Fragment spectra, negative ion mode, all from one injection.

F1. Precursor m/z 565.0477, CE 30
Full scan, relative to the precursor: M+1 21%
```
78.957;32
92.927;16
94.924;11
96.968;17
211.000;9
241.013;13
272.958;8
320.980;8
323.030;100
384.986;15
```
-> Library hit: Uridine diphosphate glucose; C15H24N2O17P2; [M-H]-; O=c1ccn(C2OC(COP(=O)(O)OP(=O)(O)OC3OC(CO)C(O)C(O)C3O)C(O)C2O)c(=O)[nH]1. No standard was run, so an isomer is possible. Compound class: Nucleosides, nucleotides, and analogues / Pyrimidine nucleotides. Elutes at 1.3 min.
Peak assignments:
96.968 = H2O4P-
211.000 = C5H8O7P-
323.030 = C14H12O7P-

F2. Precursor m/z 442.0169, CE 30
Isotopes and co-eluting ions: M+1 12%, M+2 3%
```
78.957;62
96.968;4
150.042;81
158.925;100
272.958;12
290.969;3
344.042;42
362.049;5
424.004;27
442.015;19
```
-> Neutral formula C10H15N5O11P2 ([M-H]-); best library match Guanosine diphosphate, SMILES Nc1nc(=O)c2ncn(C3OC(COP(=O)(O)OP(=O)(O)O)C(O)C3O)c2[nH]1. Class: Nucleosides, nucleotides, and analogues > Purine nucleotides. Elutes at 1.4 min.
Peak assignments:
96.968 = H2O4P- dihydrogen phosphate
272.958 = C8H5NO6P2-•
362.049 = C10H13N5O8P- (piece *OP(=O)(O)OCC1OC(n2cnc3c(=O)nc(N)[nH]c32)C(O)C1O)
424.004 = C10H12N5O10P2- (loss of H2O)
442.015 = C10H14N5O11P2- precursor

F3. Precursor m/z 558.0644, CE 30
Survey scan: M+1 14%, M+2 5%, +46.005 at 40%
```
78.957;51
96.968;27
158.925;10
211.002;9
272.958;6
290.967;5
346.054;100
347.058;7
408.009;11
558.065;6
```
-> Putatively Adenosine 5'-diphosphoribose (C15H23N5O14P2, [M-H]-): O(CC1OC(n2cnc3c(N)ncnc32)C(O)C1O)P(=O)(O)OP(=O)(O)OCC1OC(O)C(O)C1O Alternative with the same formula: Nc1ncnc2c1ncn2C1OC(COP(=O)(O)OP(=O)(O)OCC(O)C(O)C(O)C=O)C(O)C1O. Belongs to Nucleosides, nucleotides, and analogues / Purine nucleotides. Elutes at 1.4 min.
Peak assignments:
78.957 = O3P-
96.968 = H2O4P-
408.009 = C10H12N5O9P2-
558.065 = C15H22N5O14P2- precursor

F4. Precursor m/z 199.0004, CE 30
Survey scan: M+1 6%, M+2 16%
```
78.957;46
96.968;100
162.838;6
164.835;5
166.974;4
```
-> Likely formula C4H9O7P ([M-H]-, ion C4H8O7P-). (p = 1.00). Elutes at 1.4 min.
Chance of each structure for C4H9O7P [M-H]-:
COC(=O)C(O)COP(=O)(O)O (in silico), p=0.11
Erythrose 4-phosphate, O=CC(O)C(O)COP(=O)(O)O, p=0.10
COC(COP(=O)(O)O)C(=O)O (in silico), p=0.05
something else, p=0.74
Peak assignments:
78.957 = O3P-
96.968 = H2O4P-

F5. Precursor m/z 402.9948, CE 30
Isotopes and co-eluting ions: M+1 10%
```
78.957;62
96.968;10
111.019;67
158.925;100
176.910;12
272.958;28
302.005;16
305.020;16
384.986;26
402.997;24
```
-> [M-H]-, C9H14N2O12P2, n1(C2OC(COP(=O)(O)OP(=O)(O)O)C(O)C2O)ccc(O)nc1=O, Uridine 5'-diphosphate [level 2]. Compound class: Nucleosides, nucleotides, and analogues / Pyrimidine nucleotides. Elutes at 1.5 min.
Peak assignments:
78.957 = O3P- metaphosphate
96.968 = H2O4P- dihydrogen phosphate
111.019 = C4H3N2O2- (piece *n1ccc(O)nc1=O)
272.958 = C8H5NO6P2-•

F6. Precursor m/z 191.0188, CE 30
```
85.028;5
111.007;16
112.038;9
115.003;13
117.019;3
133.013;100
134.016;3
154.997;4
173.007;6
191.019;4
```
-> The ion is C6H7O7-. (p = 0.90). Elutes at 1.5 min.
Peak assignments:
85.028 = C4H5O2-
111.007 = C5H3O3- (loss of CH4O4)
115.003 = C4H3O4- (loss of C2H4O3)
133.013 = C4H5O5- (loss of C2H2O2)
173.007 = C6H5O6- (loss of H2O)
191.019 = C6H7O7- precursor

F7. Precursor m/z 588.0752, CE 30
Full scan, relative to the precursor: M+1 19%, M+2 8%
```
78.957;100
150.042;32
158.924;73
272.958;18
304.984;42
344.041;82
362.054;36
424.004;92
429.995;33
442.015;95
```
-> Neutral formula C16H25N5O15P2 ([M-H]-); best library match GDP-L-fucose, SMILES CC1OC(OP(=O)(O)OP(=O)(O)OCC2OC(n3cnc4c(=O)[nH]c(N)nc43)C(O)C2O)C(O)C(O)C1O. Regioisomers cannot be ruled out by MS2. Belongs to Nucleosides, nucleotides, and analogues / Purine nucleotides. Elutes at 1.5 min.
Peak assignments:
424.004 = C10H12N5O10P2-
442.015 = C12H16N2O12P2-•

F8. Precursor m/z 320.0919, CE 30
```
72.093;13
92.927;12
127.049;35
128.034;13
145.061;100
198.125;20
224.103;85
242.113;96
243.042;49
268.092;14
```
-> Likely formula C11H19N3O6S ([M-H]-, ion C11H18N3O6S-). Class: Carboxylic acids and derivatives. (p = 0.99). Elutes at 1.5 min.
Peak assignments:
127.049 = C5H7N2O2-
128.034 = C5H6NO3-
145.061 = C5H9N2O3-
224.103 = C10H14N3O3- (loss of CH4O3S)
242.113 = C10H16N3O4- (loss of CH2O2S)
243.042 = C9H11N2O4S- (loss of C2H7NO2)
268.092 = C11H14N3O5- (loss of H4OS)

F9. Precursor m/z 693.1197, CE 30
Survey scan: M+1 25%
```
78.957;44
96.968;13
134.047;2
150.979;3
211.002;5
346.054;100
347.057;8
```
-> The ion is C20H27N10O14P2-. Class: Purine nucleotides. (p = 0.98). Elutes at 1.6 min.
Peak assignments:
78.957 = O3P-
96.968 = H2O4P-

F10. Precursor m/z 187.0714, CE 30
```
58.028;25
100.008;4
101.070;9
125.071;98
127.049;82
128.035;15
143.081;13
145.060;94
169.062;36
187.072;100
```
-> The ion is C7H11N2O4-. Class: Carboxylic acids and derivatives. (p = 1.00). Elutes at 1.6 min.
Peak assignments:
125.071 = C6H9N2O- (loss of CH2O3)
127.049 = C5H7N2O2- (loss of C2H4O2)
128.035 = C5H6NO3- (loss of C2H5NO)
143.081 = C6H11N2O2- (loss of CO2)
145.060 = C5H9N2O3- (loss of C2H2O)
187.072 = C7H11N2O4- precursor

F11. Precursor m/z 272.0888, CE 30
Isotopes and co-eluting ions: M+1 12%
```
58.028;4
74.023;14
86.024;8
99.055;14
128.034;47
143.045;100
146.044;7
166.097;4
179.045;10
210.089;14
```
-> The ion is C10H14N3O6-. Class: Carboxylic acids and derivatives. (p = 1.00). Elutes at 1.6 min.
Peak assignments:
74.023 = C2H4NO2-
86.024 = C3H4NO2-
99.055 = C4H7N2O-
128.034 = C5H6NO3-
143.045 = C5H7N2O3-
146.044 = C5H8NO4-
179.045 = C8H7N2O3- (loss of C2H7NO3)

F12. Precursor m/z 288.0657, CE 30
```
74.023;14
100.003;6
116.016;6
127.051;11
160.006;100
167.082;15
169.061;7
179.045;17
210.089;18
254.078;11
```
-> Likely formula C10H15N3O5S ([M-H]-, ion C10H14N3O5S-). Class: Carboxylic acids and derivatives. (p = 0.95). Elutes at 1.7 min.
Chance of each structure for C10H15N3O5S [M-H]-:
O=C(O)CNC(=O)C(CS)NC(=O)C1CCC(=O)N1 (in silico), p=0.12
O=C(O)CNC(=O)C(CS)NC1=NC(C(=O)O)CC1, p=0.05
NC(CCC1=NC(C(=O)NCC(=O)O)CS1)C(=O)O, p=0.05
NC1CCC(=O)NC(C(=O)NCC(=O)O)CSC1=O, p=0.04
O=C(O)CNC(=O)C1CSC2(CCC(C(=O)O)N2)N1, p=0.03
something else, p=0.71
Peak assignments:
74.023 = C2H4NO2-
100.003 = C3H2NO3-
116.016 = C4H6NOS-
127.051 = C5H7N2O2-
160.006 = C5H6NO3S-
167.082 = C8H11N2O2-
179.045 = C8H7N2O3-

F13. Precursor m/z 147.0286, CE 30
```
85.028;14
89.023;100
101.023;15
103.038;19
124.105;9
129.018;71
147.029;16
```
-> The ion is C5H7O5-. (p = 0.91). Elutes at 1.7 min.
Peak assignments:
85.028 = C4H5O2- (loss of CH2O3)
89.023 = C3H5O3- (loss of C2H2O2)
101.023 = C4H5O3- (loss of CH2O2)
103.038 = C4H7O3- (loss of CO2)
129.018 = C5H5O4- (loss of H2O)
147.029 = C5H7O5- precursor

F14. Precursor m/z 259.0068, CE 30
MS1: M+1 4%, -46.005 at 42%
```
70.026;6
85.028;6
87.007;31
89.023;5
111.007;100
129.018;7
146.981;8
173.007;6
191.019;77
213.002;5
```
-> The ion is C7H8NaO9-. Class: Carboxylic acids and derivatives. This ion alone may not settle the call. (p = 0.98). Elutes at 1.8 min.
Peak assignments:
85.028 = C4H5O2-
87.007 = C3H3O3-
111.007 = C5H3O3-
129.018 = C5H5O4-
173.007 = C6H5O6- (loss of CH3NaO3)
191.019 = C6H7O7- (loss of CHNaO2)

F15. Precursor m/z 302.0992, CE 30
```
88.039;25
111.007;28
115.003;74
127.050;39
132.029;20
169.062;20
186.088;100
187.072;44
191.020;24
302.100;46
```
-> Likely formula C11H17N3O7 ([M-H]-, ion C11H16N3O7-). Class: Carboxylic acids and derivatives. (p = 0.99). Elutes at 1.8 min.
Chance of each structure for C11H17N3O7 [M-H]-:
CC(=O)NC(CCC(N)=O)C(=O)NC(CC(=O)O)C(=O)O (in silico), p=0.19
something else, p=0.81
Peak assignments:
88.039 = C3H6NO2-
111.007 = C5H3O3-
115.003 = C4H3O4-
127.050 = C5H7N2O2-
132.029 = C4H6NO4-
302.100 = C11H16N3O7- precursor

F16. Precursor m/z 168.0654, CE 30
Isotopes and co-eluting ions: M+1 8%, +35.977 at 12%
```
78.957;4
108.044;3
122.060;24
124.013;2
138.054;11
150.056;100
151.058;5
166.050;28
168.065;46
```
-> The ion is C8H10NO3-. (p = 0.92). Elutes at 1.8 min.
Peak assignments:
122.060 = C7H8NO- (loss of CH2O2)
138.054 = C7H8NO2- (loss of CH2O)
150.056 = C8H8NO2- (loss of H2O)
168.065 = C8H10NO3- precursor

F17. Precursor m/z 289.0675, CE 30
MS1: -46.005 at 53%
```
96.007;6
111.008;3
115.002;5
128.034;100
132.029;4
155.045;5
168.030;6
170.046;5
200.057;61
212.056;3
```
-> The ion is C10H13N2O8-. (p = 0.92). Elutes at 1.9 min.
Peak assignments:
115.002 = C4H3O4-
128.034 = C5H6NO3-
132.029 = C4H6NO4-
155.045 = C6H7N2O3-

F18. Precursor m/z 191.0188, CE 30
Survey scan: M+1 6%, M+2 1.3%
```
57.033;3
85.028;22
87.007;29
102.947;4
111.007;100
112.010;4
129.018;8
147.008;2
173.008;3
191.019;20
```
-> The ion is C6H7O7-. Class: Carboxylic acids and derivatives. (p = 1.00). Elutes at 1.9 min.
Peak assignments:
85.028 = C4H5O2-
87.007 = C3H3O3-
111.007 = C5H3O3- (loss of CH4O4)
129.018 = C5H5O4- (loss of CH2O3)
191.019 = C6H7O7- precursor

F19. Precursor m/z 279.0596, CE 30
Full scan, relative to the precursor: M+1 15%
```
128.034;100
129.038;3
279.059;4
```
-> The ion is C10H12N2NaO6-. This ion alone may not settle the call. (p = 0.97). Elutes at 1.9 min.
Peak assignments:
128.034 = C5H6NO3-
279.059 = C10H12N2NaO6- precursor

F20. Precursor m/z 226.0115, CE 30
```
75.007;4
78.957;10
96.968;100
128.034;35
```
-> The ion is C5H9NO7P-. Class: Carboxylic acids and derivatives. (p = 1.00). Elutes at 1.9 min.
Peak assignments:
78.957 = O3P-
96.968 = H2O4P-
128.034 = C5H6NO3- (loss of H3PO4)

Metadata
Species: Homo sapiens
Acquired on: Agilent 6545 QTOF
Genotype: KDM2B knockdown (shKDM2B)
Material: breast cancer cells
Extract: 80% methanol
Strain: MDA-MB-231
Sample: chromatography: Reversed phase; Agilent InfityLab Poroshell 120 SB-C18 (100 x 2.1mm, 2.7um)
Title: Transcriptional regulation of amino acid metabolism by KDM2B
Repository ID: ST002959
